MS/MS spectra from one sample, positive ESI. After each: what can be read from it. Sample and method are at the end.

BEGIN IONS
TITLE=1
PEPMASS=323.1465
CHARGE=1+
69.070 30 C5H9+
74.097 54
81.070 30 C6H9+
95.086 32 C7H11+
109.101 39 C8H13+
129.070 135 C10H9+
142.077 30 C11H10+•
167.994 38
290.101 24
323.146 999 C15H24NaO6+ precursor
END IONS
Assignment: Ion C15H24NaO6+, likely [M+Na]+ of C15H24O6; structure open. This ion alone may not settle the call. Elutes at 8.9 min.

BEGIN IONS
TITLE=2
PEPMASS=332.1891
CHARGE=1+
69.071 225 C5H9+
74.097 54 C4H12N+
112.076 999 C6H10NO+
130.087 122 C6H12NO2+
134.060 37
146.063 47 C6H12NOS+
167.994 69
185.099 58 C10H17OS+
219.946 39
314.179 111 C16H28NO3S+
END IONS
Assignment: Tentative composition C16H30NO4S+. Elutes at 8.9 min.

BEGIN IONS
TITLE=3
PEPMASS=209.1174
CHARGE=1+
69.071 118 C5H9+
95.086 135 C7H11+
107.086 292 C8H11+
117.070 353 C9H9+
121.102 112 C9H13+
123.068 201
135.081 999 C9H11O+
153.066 384
163.075 328 C10H11O2+
191.106 154
END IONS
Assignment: The ion is C12H17O3+. Elutes at 8.9 min.

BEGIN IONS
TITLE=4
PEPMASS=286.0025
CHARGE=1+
73.011 219 C3H5S+
130.159 748
139.075 165
167.994 724 C7H6NS2+
198.958 728 C7H5NS3+•
199.966 418 C7H6NS3+
239.997 999 C10H10NS3+
240.232 231
268.227 520
286.003 296 C11H12NO2S3+ precursor
END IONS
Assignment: Ion C11H12NO2S3+, likely [M+H]+ of C11H11NO2S3; structure open. Class: Benzothiazoles. Elutes at 8.9 min.

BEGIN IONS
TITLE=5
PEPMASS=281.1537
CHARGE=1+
91.055 240 C7H7+
116.062 84
131.086 999 C10H11+
193.101 85 C15H13+
195.117 160 C15H15+
207.117 170 C16H15+
208.125 84
222.140 168 C17H18+•
237.164 144 C18H21+
281.154 227 C19H21O2+ precursor
END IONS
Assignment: The ion is C19H21O2+. Elutes at 8.9 min.

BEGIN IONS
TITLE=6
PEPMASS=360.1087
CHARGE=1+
72.045 64 C3H6NO+
74.097 85 C4H12N+
129.070 349 C10H9+
142.078 144 C11H10+•
157.101 48 C12H13+
167.994 123 C7H6NS2+
205.123 53 C13H17O2+
241.144 46
290.100 89 C19H16NS+
324.087 999 C19H18NS2+
END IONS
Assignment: Ion C19H22NO2S2+, likely [M+H]+ of C19H21NO2S2; structure open. Class: Benzothiazoles. Elutes at 8.9 min.

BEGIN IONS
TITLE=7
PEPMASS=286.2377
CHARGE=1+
57.071 163 C4H9+
83.086 56 C6H11+
111.081 191 C7H11O+
128.144 56 C8H18N+
130.159 999 C8H20N+
139.075 235 C8H11O2+
239.997 27
240.232 312 C15H30NO+
268.227 695 C16H30NO2+
286.238 44 C16H32NO3+ precursor
END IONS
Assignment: Ion C16H32NO3+, likely [M+H]+ of C16H31NO3; structure open. Elutes at 8.9 min.
Chance of each structure for C16H31NO3 [M+H]+: 14% CCCCN(CCCC)C(=O)CCCCCCC(=O)O (in silico); 5% 8-(octylamino)-8-oxooctanoic acid, CCCCCCCCNC(=O)CCCCCCC(=O)O; 81% something else

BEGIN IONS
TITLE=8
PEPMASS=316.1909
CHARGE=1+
57.071 167 C4H9+
70.066 95
71.086 91 C5H11+
88.076 244
106.087 396
131.086 478 C10H11+
134.060 85
195.117 123 C15H15+
237.164 184 C18H21+
281.154 999 C19H21O2+
END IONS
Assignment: The ion is C19H26NO3+. Elutes at 8.9 min.

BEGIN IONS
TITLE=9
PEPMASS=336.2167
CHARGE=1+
69.071 39
84.081 88 C5H10N+
86.097 999 C5H12N+
112.076 172 C6H10NO+
134.060 103 C8H8NO+
194.115 47
207.138 50 C13H19O2+
290.211 31
292.227 393 C18H30NO2+
318.206 94
END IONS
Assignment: The ion is C19H30NO4+. Elutes at 9.0 min.

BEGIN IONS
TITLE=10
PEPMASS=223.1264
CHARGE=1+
57.071 89 C4H9+
59.991 36
93.058 88
108.081 860 C7H10N+
109.011 42 C6H5S+
116.053 47 C5H10NS+
134.060 41
135.064 77
150.037 999 C8H8NS+
223.127 124 C12H19N2S+ precursor
END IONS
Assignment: Ion C12H19N2S+, likely [M+H]+ of C12H18N2S; structure open. Class: Benzene and substituted derivatives. Elutes at 9.0 min.
Chance of each structure for C12H18N2S [M+H]+: 10% 1-methyl-3-(2-methylpropyl)-1-phenylthiourea, CC(C)CNC(=S)N(C)c1ccccc1; 5% 3-butyl-1-methyl-1-phenylthiourea, CCCCNC(=S)N(C)c1ccccc1; 85% something else

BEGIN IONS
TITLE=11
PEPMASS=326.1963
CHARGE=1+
57.071 75 C4H9+
74.097 73 C4H12N+
83.086 51 C6H11+
89.060 296
101.097 54 C6H13O+
120.044 139 C7H6NO+
133.086 53
151.097 64 C6H15O4+
164.071 999 C9H10NO2+
218.007 50
END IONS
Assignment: Ion C17H28NO5+, likely [M+H]+ of C17H27NO5; structure open. Class: Benzene and substituted derivatives. Elutes at 9.0 min.
Chance of each structure for C17H27NO5 [M+H]+: 10% CCCCOCCOCCOCCOC(=O)Nc1ccccc1 (in silico); 90% something else

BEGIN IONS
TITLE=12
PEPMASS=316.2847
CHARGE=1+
57.071 877 C4H9+
67.055 484 C5H7+
69.071 801 C5H9+
71.086 979 C5H11+
81.070 991 C6H9+
83.086 878 C6H11+
95.086 999 C7H11+
97.102 707 C7H13+
109.102 639 C8H13+
123.117 370 C9H15+
END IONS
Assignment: The ion is C18H38NO3+. Elutes at 9.0 min.

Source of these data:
MS platform: Q Exactive HF
Preparation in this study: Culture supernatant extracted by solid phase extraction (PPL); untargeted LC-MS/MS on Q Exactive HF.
Run details: material: culture supernatant; extract: solid phase extraction (PPL)
Study: Iron Oxidizing Bacteria Exo-Metabolomics
Keywords: Non-targeted Metabolomics, Iron Oxidizing Bacteria, Exo-Metabolome
